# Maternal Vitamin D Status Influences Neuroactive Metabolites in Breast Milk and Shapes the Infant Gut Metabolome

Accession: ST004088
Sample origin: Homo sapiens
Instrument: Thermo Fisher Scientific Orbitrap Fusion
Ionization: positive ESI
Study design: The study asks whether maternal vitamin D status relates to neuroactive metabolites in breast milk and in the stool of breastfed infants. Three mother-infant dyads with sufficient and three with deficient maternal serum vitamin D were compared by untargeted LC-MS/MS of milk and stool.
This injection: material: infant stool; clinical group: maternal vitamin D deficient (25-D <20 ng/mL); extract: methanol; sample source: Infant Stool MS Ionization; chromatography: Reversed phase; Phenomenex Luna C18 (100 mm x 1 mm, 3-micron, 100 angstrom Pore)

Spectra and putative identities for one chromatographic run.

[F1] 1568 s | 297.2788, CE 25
57.0699	807 <C4H9+>
69.0701	454 <C5H9+>
71.0856	397 <C5H11+>
83.0857	372 <C6H11+>
83.8974	320
95.0855	510 <C7H11+>
97.1013	534 <C7H13+>
109.1013	348 <C8H13+>
121.1010	302 <C9H13+>
135.1170	546 <C10H15+>
141.1125	313
149.1327	370 <C11H17+>
192.1411	359
202.0777	759
256.2636	519
261.2577	999 <C19H33+ loss of 2 H2O>
279.2682	617 <C19H35O+ loss of H2O>
285.7915	323
ID: Ion formula C19H37O2+; adduct and structure open.
Structure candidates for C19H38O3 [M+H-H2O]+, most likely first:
19-hydroxynonadecanoic acid, O=C(O)CCCCCCCCCCCCCCCCCCO: 0.07
none of these: 0.93

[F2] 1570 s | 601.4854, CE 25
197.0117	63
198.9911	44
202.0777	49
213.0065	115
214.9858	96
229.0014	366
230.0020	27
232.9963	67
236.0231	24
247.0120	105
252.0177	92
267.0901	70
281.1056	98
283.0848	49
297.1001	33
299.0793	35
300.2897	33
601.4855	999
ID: Unassigned.

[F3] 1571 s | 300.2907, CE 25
57.0700	70 <C4H9+>
62.0601	999 <C2H8NO+>
71.0857	64 <C5H11+>
85.1013	43 <C6H13+>
95.0856	55 <C7H11+>
109.1012	31 <C8H13+>
282.2791	85 <C18H36NO+ loss of H2O>
283.2630	261 <C18H35O2+ loss of NH3>
284.2665	35
300.2894	846 <C18H38NO2+ precursor>
ID: Palmitoylethanolamide, C18H37NO2, [M+H]+, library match (level 2). SMILES CCCCCCCCCCCCCCCC(=O)NCCO Chain, branch and double-bond positions are not determined.

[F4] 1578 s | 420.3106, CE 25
71.0855	70 <C5H11+>
85.1012	69 <C6H13+>
107.9363	43
136.0756	592 <C8H10NO+>
137.0792	41
147.0437	33 <C9H7O2+>
149.0229	110
165.0545	342 <C9H9O3+>
182.0811	999 <C9H12NO3+>
183.0844	84
185.8290	35
200.8387	36
202.0777	93
223.8006	37
276.0677	34
386.7273	41
403.8536	35
420.3103	81 <C25H42NO4+ precursor>
ID: Level 3: C25H41NO4 | [M+H]+ | Tyr-C16:0 or isomer | CCCCCCCCCCCCCCCC(=O)NC(Cc1ccc(O)cc1)C(=O)O Chain, branch and double-bond positions are not determined.

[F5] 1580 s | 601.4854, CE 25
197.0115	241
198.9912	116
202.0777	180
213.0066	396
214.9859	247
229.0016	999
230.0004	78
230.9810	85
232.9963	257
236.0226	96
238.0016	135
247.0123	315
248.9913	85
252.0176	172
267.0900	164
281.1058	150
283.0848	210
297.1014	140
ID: Not annotated.
